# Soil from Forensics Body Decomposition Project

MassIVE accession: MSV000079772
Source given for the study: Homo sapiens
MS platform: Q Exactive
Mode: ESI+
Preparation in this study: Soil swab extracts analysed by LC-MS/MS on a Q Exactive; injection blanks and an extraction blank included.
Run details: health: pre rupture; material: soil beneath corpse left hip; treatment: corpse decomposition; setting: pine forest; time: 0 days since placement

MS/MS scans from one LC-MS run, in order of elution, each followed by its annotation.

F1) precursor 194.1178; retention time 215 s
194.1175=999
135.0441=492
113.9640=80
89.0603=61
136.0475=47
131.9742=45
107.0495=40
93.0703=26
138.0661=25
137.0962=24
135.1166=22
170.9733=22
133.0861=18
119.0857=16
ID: The ion is C11H16NO2+.
Annotated peaks: m/z 93.0703 C7H9+; m/z 107.0495 C7H7O+ (loss of C4H9NO); m/z 135.0441 C8H7O2+ (loss of C3H9N); m/z 135.1166 C10H15+ (loss of CHNO2); m/z 137.0962 C9H13O+ (loss of C2H3NO); m/z 194.1175 C11H16NO2+ precursor

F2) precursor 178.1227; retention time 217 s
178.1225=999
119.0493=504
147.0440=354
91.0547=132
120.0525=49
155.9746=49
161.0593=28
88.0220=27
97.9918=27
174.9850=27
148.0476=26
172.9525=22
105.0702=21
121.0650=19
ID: The ion is C11H16NO+.
Annotated peaks: m/z 91.0547 C7H7+ (loss of C4H9NO); m/z 105.0702 C8H9+ (loss of C3H7NO); m/z 119.0493 C8H7O+ (loss of C3H9N); m/z 178.1225 C11H16NO+ precursor

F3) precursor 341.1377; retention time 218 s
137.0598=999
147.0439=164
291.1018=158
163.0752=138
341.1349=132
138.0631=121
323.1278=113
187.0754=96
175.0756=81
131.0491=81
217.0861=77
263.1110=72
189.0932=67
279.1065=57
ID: The ion is C20H21O5+.
Annotated peaks: m/z 131.0491 C9H7O+; m/z 137.0598 C8H9O2+; m/z 147.0439 C9H7O2+; m/z 163.0752 C10H11O2+; m/z 175.0756 C11H11O2+; m/z 187.0754 C12H11O2+; m/z 217.0861 C13H13O3+; m/z 291.1018 C19H15O3+ (loss of CH6O2); m/z 323.1278 C20H19O4+ (loss of H2O); m/z 341.1349 C20H21O5+ precursor

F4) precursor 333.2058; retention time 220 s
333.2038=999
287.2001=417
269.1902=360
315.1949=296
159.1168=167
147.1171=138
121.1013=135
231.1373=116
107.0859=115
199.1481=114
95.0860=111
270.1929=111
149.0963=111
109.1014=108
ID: The ion is C20H29O4+.
Annotated peaks: m/z 95.0860 C7H11+; m/z 107.0859 C8H11+; m/z 109.1014 C8H13+; m/z 147.1171 C11H15+; m/z 149.0963 C10H13O+; m/z 159.1168 C12H15+; m/z 199.1481 C15H19+; m/z 231.1373 C15H19O2+; m/z 269.1902 C19H25O+ (loss of CH2O2 + H2O); m/z 287.2001 C19H27O2+ (loss of CH2O2); m/z 315.1949 C20H27O3+ (loss of H2O); m/z 333.2038 C20H29O4+ precursor

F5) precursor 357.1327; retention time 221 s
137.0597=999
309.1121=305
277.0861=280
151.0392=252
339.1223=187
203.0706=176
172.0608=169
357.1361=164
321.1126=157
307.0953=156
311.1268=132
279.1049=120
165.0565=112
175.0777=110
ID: The ion is C20H21O6+.
Chance of each structure: Pluviatilol, COc1cc(C2OCC3C(c4ccc5c(c4)OCO5)OCC23)ccc1O as [M+H]+, p=27%; 6-hydroxypinoresinol, COc1cc(C2OCC3C2COC3(O)c2ccc(O)c(OC)c2)ccc1O as [M+H-H2O]+, p=23%; 4alpha-hydroxypinoresinol, COc1cc(C2OC(O)C3C(c4ccc(O)c(OC)c4)OCC23)ccc1O as [M+H-H2O]+, p=9%; COc1cc(C2OCC3C2=COC3c2ccc(O)c(OC)c2)ccc1O as [M+H]+ (in silico), p=4%; other, p=37%
Annotated peaks: m/z 137.0597 C8H9O2+; m/z 151.0392 C8H7O3+; m/z 203.0706 C12H11O3+; m/z 277.0861 C18H13O3+ (loss of C2H8O3); m/z 307.0953 C19H15O4+ (loss of CH6O2); m/z 309.1121 C19H17O4+ (loss of CH4O2); m/z 311.1268 C19H19O4+ (loss of CH2O2); m/z 321.1126 C20H17O4+ (loss of 2 H2O); m/z 339.1223 C20H19O5+ (loss of H2O); m/z 357.1361 C20H21O6+ precursor

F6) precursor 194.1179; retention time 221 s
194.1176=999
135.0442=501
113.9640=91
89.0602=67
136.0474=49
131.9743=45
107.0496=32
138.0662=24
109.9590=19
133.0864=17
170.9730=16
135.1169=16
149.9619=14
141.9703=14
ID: The ion is C11H16NO2+.
Annotated peaks: m/z 107.0496 C7H7O+ (loss of C4H9NO); m/z 135.0442 C8H7O2+ (loss of C3H9N); m/z 194.1176 C11H16NO2+ precursor

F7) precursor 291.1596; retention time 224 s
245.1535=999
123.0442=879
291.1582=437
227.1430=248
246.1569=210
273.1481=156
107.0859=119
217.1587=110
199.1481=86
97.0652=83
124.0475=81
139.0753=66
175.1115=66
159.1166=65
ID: Ion C17H23O4+, likely [M+H]+ of C17H22O4; structure open.
Chance of each structure for C17H22O4 [M+H]+: CC1(C(=O)O)CCCC2(C)C3CCC(=O)C=C3C(=O)CC12, p=11%; other, p=89%
Annotated peaks: m/z 97.0652 C6H9O+; m/z 107.0859 C8H11+; m/z 123.0442 C7H7O2+; m/z 139.0753 C8H11O2+; m/z 159.1166 C12H15+; m/z 175.1115 C12H15O+; m/z 199.1481 C15H19+ (loss of C2H4O4); m/z 217.1587 C15H21O+ (loss of C2H2O3); m/z 227.1430 C16H19O+ (loss of CH2O2 + H2O); m/z 245.1535 C16H21O2+ (loss of CH2O2); m/z 273.1481 C17H21O3+ (loss of H2O); m/z 291.1582 C17H23O4+ precursor

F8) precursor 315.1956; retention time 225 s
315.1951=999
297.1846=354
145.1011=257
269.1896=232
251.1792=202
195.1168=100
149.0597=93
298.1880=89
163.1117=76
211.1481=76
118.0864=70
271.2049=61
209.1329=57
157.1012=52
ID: The ion is C20H27O3+. Class: Prenol lipids.
Annotated peaks: m/z 145.1011 C11H13+; m/z 149.0597 C9H9O2+; m/z 157.1012 C12H13+; m/z 163.1117 C11H15O+; m/z 195.1168 C15H15+; m/z 209.1329 C16H17+; m/z 211.1481 C16H19+; m/z 251.1792 C19H23+ (loss of CH2O2 + H2O); m/z 269.1896 C19H25O+ (loss of CH2O2); m/z 271.2049 C19H27O+ (loss of CO2); m/z 297.1846 C20H25O2+ (loss of H2O); m/z 315.1951 C20H27O3+ precursor

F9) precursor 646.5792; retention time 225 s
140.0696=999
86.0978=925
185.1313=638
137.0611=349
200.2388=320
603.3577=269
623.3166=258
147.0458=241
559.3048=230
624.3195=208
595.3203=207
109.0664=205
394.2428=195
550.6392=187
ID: No annotation.

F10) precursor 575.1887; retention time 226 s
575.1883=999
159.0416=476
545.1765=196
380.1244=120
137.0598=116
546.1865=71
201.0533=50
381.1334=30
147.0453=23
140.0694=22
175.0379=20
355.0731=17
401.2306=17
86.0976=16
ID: Unknown.

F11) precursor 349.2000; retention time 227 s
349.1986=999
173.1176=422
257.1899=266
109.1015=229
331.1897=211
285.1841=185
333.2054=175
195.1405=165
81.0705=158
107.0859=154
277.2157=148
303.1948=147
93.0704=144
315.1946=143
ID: The ion is C20H29O5+.
Annotated peaks: m/z 81.0705 C6H9+; m/z 93.0704 C7H9+; m/z 107.0859 C8H11+; m/z 109.1015 C8H13+; m/z 173.1176 C9H17O3+; m/z 257.1899 C18H25O+ (loss of C2H4O4); m/z 277.2157 C18H29O2+ (loss of C2O3); m/z 285.1841 C19H25O2+ (loss of CH2O2 + H2O); m/z 303.1948 C19H27O3+ (loss of CH2O2); m/z 331.1897 C20H27O4+ (loss of H2O); m/z 349.1986 C20H29O5+ precursor

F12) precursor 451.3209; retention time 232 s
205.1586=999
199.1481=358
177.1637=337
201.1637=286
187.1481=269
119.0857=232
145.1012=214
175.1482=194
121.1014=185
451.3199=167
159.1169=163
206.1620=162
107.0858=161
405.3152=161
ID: Level 3: related to the [M+H-H2O]+ ion of 3-Hydroxy-11-ursen-28,13-olide, CC1CCC23CCC4(C)C5(C)CCC6C(C)(C)C(O)CCC6(C)C5C=CC4(OC2=O)C3C1C, with +O -H2 (+13.9793 Da). Ion formula C30H43O3+. The scaffold is a hypothesis.
Annotated peaks: m/z 107.0858 C8H11+; m/z 119.0857 C9H11+; m/z 145.1012 C11H13+; m/z 159.1169 C12H15+; m/z 175.1482 C13H19+; m/z 177.1637 C13H21+; m/z 187.1481 C14H19+; m/z 199.1481 C15H19+; m/z 201.1637 C15H21+; m/z 205.1586 C14H21O+; m/z 405.3152 C29H41O+ (loss of CH2O2); m/z 451.3199 C30H43O3+ precursor

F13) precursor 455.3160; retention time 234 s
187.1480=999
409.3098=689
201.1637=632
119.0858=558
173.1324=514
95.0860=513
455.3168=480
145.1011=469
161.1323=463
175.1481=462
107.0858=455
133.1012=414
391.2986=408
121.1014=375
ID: Level 3: related to the [M+H]+ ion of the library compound, C=C(C)C1CCC2(C(=O)O)CCC3(C)C(CCC4C5(C)CCC(=O)C(C)(C)C5C(O)CC43C)C12, with -CH4 (-16.0313 Da). Ion C29H43O4+, neutral C29H42O4. The scaffold is a hypothesis.
Annotated peaks: m/z 95.0860 C7H11+; m/z 107.0858 C8H11+; m/z 119.0858 C9H11+; m/z 145.1011 C11H13+; m/z 161.1323 C12H17+; m/z 173.1324 C13H17+; m/z 175.1481 C13H19+; m/z 187.1480 C14H19+; m/z 201.1637 C15H21+; m/z 391.2986 C28H39O+ (loss of CH2O2 + H2O); m/z 455.3168 C29H43O4+ precursor

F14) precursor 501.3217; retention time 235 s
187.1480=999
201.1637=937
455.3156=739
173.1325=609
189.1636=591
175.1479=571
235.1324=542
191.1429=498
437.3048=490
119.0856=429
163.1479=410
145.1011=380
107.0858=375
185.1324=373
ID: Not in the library, but it fragments like ilexgeninA (CC1CCC2(C(=O)O)CCC3(C)C(=CCC4C5(C)CCC(O)C(C)(C(=O)O)C5CCC43C)C2C1(C)O) offset by -2.0157 = -H2. Ion C30H45O6+, neutral C30H44O6. The formula is firmer than the structure.
Annotated peaks: m/z 107.0858 C8H11+; m/z 119.0856 C9H11+; m/z 145.1011 C11H13+; m/z 163.1479 C12H19+; m/z 173.1325 C13H17+; m/z 175.1479 C13H19+; m/z 185.1324 C14H17+; m/z 187.1480 C14H19+; m/z 189.1636 C14H21+; m/z 191.1429 C13H19O+; m/z 201.1637 C15H21+; m/z 437.3048 C29H41O3+ (loss of CH2O2 + H2O)

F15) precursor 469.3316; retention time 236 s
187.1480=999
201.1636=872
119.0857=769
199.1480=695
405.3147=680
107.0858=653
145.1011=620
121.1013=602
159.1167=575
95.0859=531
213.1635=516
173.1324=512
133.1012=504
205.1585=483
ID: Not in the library, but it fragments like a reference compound (C=C(C)C1CCC2(C(=O)O)CCC3(C)C(CCC4C5(C)CCC(=O)C(C)(C)C5C(O)CC43C)C12) offset by -2.0157 = -H2. Likely C30H44O4, observed as [M+H]+. Most simply two fewer hydrogens (one more ring or double bond), position undetermined. The scaffold is a hypothesis.
Annotated peaks: m/z 95.0859 C7H11+; m/z 107.0858 C8H11+; m/z 119.0857 C9H11+; m/z 145.1011 C11H13+; m/z 159.1167 C12H15+; m/z 173.1324 C13H17+; m/z 187.1480 C14H19+; m/z 199.1480 C15H19+; m/z 201.1636 C15H21+; m/z 205.1585 C14H21O+; m/z 213.1635 C16H21+; m/z 405.3147 C29H41O+ (loss of CH2O2 + H2O)

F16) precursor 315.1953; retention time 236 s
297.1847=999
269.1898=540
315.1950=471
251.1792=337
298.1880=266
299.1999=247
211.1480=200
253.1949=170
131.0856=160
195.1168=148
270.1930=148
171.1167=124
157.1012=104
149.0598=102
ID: The ion is C20H27O3+. Class: Prenol lipids.
Annotated peaks: m/z 131.0856 C10H11+; m/z 149.0598 C9H9O2+; m/z 157.1012 C12H13+; m/z 171.1167 C13H15+; m/z 195.1168 C15H15+; m/z 211.1480 C16H19+; m/z 251.1792 C19H23+ (loss of CH2O2 + H2O); m/z 253.1949 C19H25+ (loss of CH2O3); m/z 269.1898 C19H25O+ (loss of CH2O2); m/z 297.1847 C20H25O2+ (loss of H2O); m/z 315.1950 C20H27O3+ precursor

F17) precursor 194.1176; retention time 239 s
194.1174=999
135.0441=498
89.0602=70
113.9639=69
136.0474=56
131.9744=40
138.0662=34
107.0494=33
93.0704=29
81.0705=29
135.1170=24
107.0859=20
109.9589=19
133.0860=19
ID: The ion is C11H16NO2+.
Annotated peaks: m/z 81.0705 C6H9+; m/z 93.0704 C7H9+; m/z 107.0494 C7H7O+ (loss of C4H9NO); m/z 107.0859 C8H11+ (loss of C3H5NO2); m/z 135.0441 C8H7O2+ (loss of C3H9N); m/z 135.1170 C10H15+ (loss of CHNO2); m/z 194.1174 C11H16NO2+ precursor

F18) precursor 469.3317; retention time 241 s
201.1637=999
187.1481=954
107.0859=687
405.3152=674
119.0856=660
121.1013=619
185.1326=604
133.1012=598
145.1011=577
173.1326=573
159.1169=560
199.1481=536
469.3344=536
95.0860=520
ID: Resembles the [M+H]+ spectrum of a known compound (C=C(C)C1CCC2(C(=O)O)CCC3(C)C(CCC4C5(C)CCC(=O)C(C)(C)C5C(O)CC43C)C12, m/z 471.3469); the precursor differs by -H2. Ion C30H45O4+, neutral C30H44O4. Probably two fewer hydrogens (one more ring or double bond); the site is not known. The link is tentative.
Annotated peaks: m/z 95.0860 C7H11+; m/z 107.0859 C8H11+; m/z 119.0856 C9H11+; m/z 145.1011 C11H13+; m/z 159.1169 C12H15+; m/z 173.1326 C13H17+; m/z 185.1326 C14H17+; m/z 187.1481 C14H19+; m/z 199.1481 C15H19+; m/z 201.1637 C15H21+; m/z 405.3152 C29H41O+ (loss of CH2O2 + H2O); m/z 469.3344 C30H45O4+ precursor

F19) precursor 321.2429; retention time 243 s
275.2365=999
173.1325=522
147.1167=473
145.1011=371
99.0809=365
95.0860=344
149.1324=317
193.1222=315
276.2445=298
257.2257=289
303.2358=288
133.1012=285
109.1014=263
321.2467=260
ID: The ion is C20H33O3+. Class: Prenol lipids.
Annotated peaks: m/z 95.0860 C7H11+; m/z 99.0809 C6H11O+; m/z 109.1014 C8H13+; m/z 145.1011 C11H13+; m/z 147.1167 C11H15+; m/z 149.1324 C11H17+; m/z 173.1325 C13H17+; m/z 193.1222 C12H17O2+; m/z 257.2257 C19H29+ (loss of CH2O2 + H2O); m/z 275.2365 C19H31O+ (loss of CH2O2); m/z 276.2445 C19H32O+•

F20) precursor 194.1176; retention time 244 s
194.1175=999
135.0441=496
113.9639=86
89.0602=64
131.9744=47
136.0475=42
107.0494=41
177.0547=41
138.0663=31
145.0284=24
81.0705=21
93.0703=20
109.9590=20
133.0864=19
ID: The ion is C11H16NO2+.
Annotated peaks: m/z 81.0705 C6H9+; m/z 93.0703 C7H9+; m/z 107.0494 C7H7O+ (loss of C4H9NO); m/z 135.0441 C8H7O2+ (loss of C3H9N); m/z 194.1175 C11H16NO2+ precursor

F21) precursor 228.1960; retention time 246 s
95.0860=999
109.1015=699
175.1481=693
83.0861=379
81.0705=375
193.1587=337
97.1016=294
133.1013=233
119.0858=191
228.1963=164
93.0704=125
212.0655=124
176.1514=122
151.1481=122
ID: The ion is C13H26NO2+. Class: Fatty Acyls.
Annotated peaks: m/z 81.0705 C6H9+; m/z 83.0861 C6H11+; m/z 93.0704 C7H9+; m/z 95.0860 C7H11+; m/z 97.1016 C7H13+; m/z 109.1015 C8H13+; m/z 119.0858 C9H11+; m/z 151.1481 C11H19+ (loss of C2H7NO2); m/z 175.1481 C13H19+ (loss of 2 H2O + NH3); m/z 193.1587 C13H21O+ (loss of H2O + NH3); m/z 228.1963 C13H26NO2+ precursor

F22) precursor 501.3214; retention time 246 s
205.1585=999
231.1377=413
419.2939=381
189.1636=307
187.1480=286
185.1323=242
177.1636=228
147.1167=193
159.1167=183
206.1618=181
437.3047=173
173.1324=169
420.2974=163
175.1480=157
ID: The ion is C30H45O6+. Class: Prenol lipids.
Annotated peaks: m/z 147.1167 C11H15+; m/z 159.1167 C12H15+; m/z 173.1324 C13H17+; m/z 175.1480 C13H19+; m/z 177.1636 C13H21+; m/z 185.1323 C14H17+; m/z 187.1480 C14H19+; m/z 189.1636 C14H21+; m/z 205.1585 C14H21O+; m/z 231.1377 C15H19O2+; m/z 419.2939 C29H39O2+ (loss of CH6O4); m/z 437.3047 C29H41O3+ (loss of CH2O2 + H2O)

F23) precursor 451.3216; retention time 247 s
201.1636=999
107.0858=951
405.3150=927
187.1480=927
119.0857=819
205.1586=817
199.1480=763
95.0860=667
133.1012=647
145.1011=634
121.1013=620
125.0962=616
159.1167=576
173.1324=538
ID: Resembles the [M+H-H2O]+ spectrum of 3-Hydroxy-11-ursen-28,13-olide (CC1CCC23CCC4(C)C5(C)CCC6C(C)(C)C(O)CCC6(C)C5C=CC4(OC2=O)C3C1C, m/z 437.3414); the precursor differs by +O -H2. That gives C30H43O3+. Probably CH2 oxidized to a carbonyl; the site is not known. Treat the relationship as a lead only.
Annotated peaks: m/z 95.0860 C7H11+; m/z 107.0858 C8H11+; m/z 119.0857 C9H11+; m/z 145.1011 C11H13+; m/z 159.1167 C12H15+; m/z 173.1324 C13H17+; m/z 187.1480 C14H19+; m/z 199.1480 C15H19+; m/z 201.1636 C15H21+; m/z 205.1586 C14H21O+; m/z 405.3150 C29H41O+ (loss of CH2O2)

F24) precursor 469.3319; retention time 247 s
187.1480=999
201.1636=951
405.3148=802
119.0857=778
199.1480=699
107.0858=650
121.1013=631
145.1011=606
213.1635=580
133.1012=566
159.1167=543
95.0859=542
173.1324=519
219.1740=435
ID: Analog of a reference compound (C=C(C)C1CCC2(C(=O)O)CCC3(C)C(CCC4C5(C)CCC(=O)C(C)(C)C5C(O)CC43C)C12); mass difference -2.0157, -H2. Ion C30H45O4+, neutral C30H44O4. Most simply two fewer hydrogens (one more ring or double bond), position undetermined. The scaffold is a hypothesis.
Annotated peaks: m/z 95.0859 C7H11+; m/z 107.0858 C8H11+; m/z 119.0857 C9H11+; m/z 145.1011 C11H13+; m/z 159.1167 C12H15+; m/z 173.1324 C13H17+; m/z 187.1480 C14H19+; m/z 199.1480 C15H19+; m/z 201.1636 C15H21+; m/z 213.1635 C16H21+; m/z 219.1740 C15H23O+; m/z 405.3148 C29H41O+ (loss of CH2O2 + H2O)

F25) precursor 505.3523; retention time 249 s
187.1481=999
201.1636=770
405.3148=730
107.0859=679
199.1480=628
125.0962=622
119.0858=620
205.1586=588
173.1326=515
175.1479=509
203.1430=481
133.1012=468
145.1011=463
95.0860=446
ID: Ion C30H49O6+, likely [M+H]+ of C30H48O6; structure open. Class: Prenol lipids.
Annotated peaks: m/z 95.0860 C7H11+; m/z 107.0859 C8H11+; m/z 119.0858 C9H11+; m/z 125.0962 C8H13O+; m/z 145.1011 C11H13+; m/z 173.1326 C13H17+; m/z 175.1479 C13H19+; m/z 187.1481 C14H19+; m/z 199.1480 C15H19+; m/z 201.1636 C15H21+; m/z 203.1430 C14H19O+; m/z 205.1586 C14H21O+; m/z 405.3148 C29H41O+

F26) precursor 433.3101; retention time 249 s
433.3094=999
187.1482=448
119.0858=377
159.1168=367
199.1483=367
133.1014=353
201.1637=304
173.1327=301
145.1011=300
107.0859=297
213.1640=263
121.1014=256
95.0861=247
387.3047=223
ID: The ion is C30H41O2+.
Annotated peaks: m/z 95.0861 C7H11+; m/z 107.0859 C8H11+; m/z 119.0858 C9H11+; m/z 145.1011 C11H13+; m/z 159.1168 C12H15+; m/z 173.1327 C13H17+; m/z 187.1482 C14H19+; m/z 199.1483 C15H19+; m/z 201.1637 C15H21+; m/z 213.1640 C16H21+; m/z 387.3047 C29H39+ (loss of CH2O2); m/z 433.3094 C30H41O2+ precursor

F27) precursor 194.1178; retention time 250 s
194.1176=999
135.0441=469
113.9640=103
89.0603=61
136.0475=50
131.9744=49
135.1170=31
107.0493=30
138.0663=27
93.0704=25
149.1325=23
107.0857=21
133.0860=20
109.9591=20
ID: The ion is C11H16NO2+.
Annotated peaks: m/z 93.0704 C7H9+; m/z 107.0493 C7H7O+ (loss of C4H9NO); m/z 107.0857 C8H11+ (loss of C3H5NO2); m/z 135.0441 C8H7O2+ (loss of C3H9N); m/z 135.1170 C10H15+ (loss of CHNO2); m/z 194.1176 C11H16NO2+ precursor

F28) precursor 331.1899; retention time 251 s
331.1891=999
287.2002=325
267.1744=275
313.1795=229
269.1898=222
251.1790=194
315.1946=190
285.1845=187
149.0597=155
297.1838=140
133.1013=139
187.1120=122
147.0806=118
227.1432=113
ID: The ion is C20H27O4+.
Annotated peaks: m/z 147.0806 C10H11O+; m/z 149.0597 C9H9O2+; m/z 187.1120 C13H15O+; m/z 227.1432 C16H19O+; m/z 251.1790 C19H23+ (loss of CH4O4); m/z 267.1744 C19H23O+ (loss of CH2O2 + H2O); m/z 269.1898 C19H25O+ (loss of CH2O3); m/z 285.1845 C19H25O2+ (loss of CH2O2); m/z 287.2002 C19H27O2+ (loss of CO2); m/z 313.1795 C20H25O3+ (loss of H2O); m/z 331.1891 C20H27O4+ precursor

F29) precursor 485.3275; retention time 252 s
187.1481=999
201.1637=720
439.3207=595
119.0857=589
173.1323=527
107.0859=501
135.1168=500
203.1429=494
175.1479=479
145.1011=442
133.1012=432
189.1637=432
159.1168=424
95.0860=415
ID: Level 3: related to the [M+H]+ ion of ilexgeninA, CC1CCC2(C(=O)O)CCC3(C)C(=CCC4C5(C)CCC(O)C(C)(C(=O)O)C5CCC43C)C2C1(C)O, with -H2O (-18.0106 Da). Ion formula C30H45O5+. The link is tentative.
Annotated peaks: m/z 95.0860 C7H11+; m/z 107.0859 C8H11+; m/z 119.0857 C9H11+; m/z 135.1168 C10H15+; m/z 145.1011 C11H13+; m/z 159.1168 C12H15+; m/z 173.1323 C13H17+; m/z 175.1479 C13H19+; m/z 187.1481 C14H19+; m/z 189.1637 C14H21+; m/z 201.1637 C15H21+; m/z 203.1429 C14H19O+; m/z 439.3207 C29H43O3+ (loss of CH2O2)

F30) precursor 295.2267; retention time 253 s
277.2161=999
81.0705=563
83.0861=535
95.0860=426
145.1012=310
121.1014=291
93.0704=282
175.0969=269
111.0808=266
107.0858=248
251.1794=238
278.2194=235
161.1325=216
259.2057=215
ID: The ion is C18H31O3+.
Annotated peaks: m/z 81.0705 C6H9+; m/z 83.0861 C6H11+; m/z 93.0704 C7H9+; m/z 95.0860 C7H11+; m/z 107.0858 C8H11+; m/z 111.0808 C7H11O+; m/z 145.1012 C11H13+; m/z 161.1325 C12H17+; m/z 259.2057 C18H27O+ (loss of 2 H2O); m/z 277.2161 C18H29O2+ (loss of H2O)

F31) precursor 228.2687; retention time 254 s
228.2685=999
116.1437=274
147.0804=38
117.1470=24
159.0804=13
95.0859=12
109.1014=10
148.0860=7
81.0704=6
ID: The ion is C15H34N+. Class: Organonitrogen compounds.
Annotated peaks: m/z 116.1437 C7H18N+; m/z 228.2685 C15H34N+ precursor

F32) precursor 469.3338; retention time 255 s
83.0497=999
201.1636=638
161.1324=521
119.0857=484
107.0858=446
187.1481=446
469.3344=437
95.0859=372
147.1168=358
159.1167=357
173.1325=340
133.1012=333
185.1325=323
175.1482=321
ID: Ion C30H45O4+, likely [M+H]+ of C30H44O4; structure open. Class: Prenol lipids.
Chance of each structure for C30H44O4 [M+H]+: CC1(C(=O)O)CCC2(C)CCC3(C)C(=C2C1)CC(=O)C1C2(C)CCC(=O)C(C)(C)C2CCC13C, p=8%; CC1(C)CCC23CCC4(C)C(CCC5C6(C)CC(=O)C(=O)C(C)(C)C6CCC54C)C2C1OC3=O, p=3%; other, p=89%
Annotated peaks: m/z 83.0497 C5H7O+; m/z 95.0859 C7H11+; m/z 107.0858 C8H11+; m/z 119.0857 C9H11+; m/z 147.1168 C11H15+; m/z 159.1167 C12H15+; m/z 161.1324 C12H17+; m/z 173.1325 C13H17+; m/z 175.1482 C13H19+; m/z 185.1325 C14H17+; m/z 187.1481 C14H19+; m/z 201.1636 C15H21+; m/z 469.3344 C30H45O4+ precursor

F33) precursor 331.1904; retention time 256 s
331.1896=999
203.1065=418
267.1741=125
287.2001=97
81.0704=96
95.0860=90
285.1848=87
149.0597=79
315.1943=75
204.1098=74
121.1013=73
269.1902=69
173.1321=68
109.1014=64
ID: The ion is C20H27O4+.
Annotated peaks: m/z 81.0704 C6H9+; m/z 95.0860 C7H11+; m/z 109.1014 C8H13+; m/z 149.0597 C9H9O2+; m/z 173.1321 C13H17+; m/z 203.1065 C13H15O2+; m/z 267.1741 C19H23O+ (loss of CH2O2 + H2O); m/z 269.1902 C19H25O+ (loss of CH2O3); m/z 285.1848 C19H25O2+ (loss of CH2O2); m/z 287.2001 C19H27O2+ (loss of CO2); m/z 331.1896 C20H27O4+ precursor
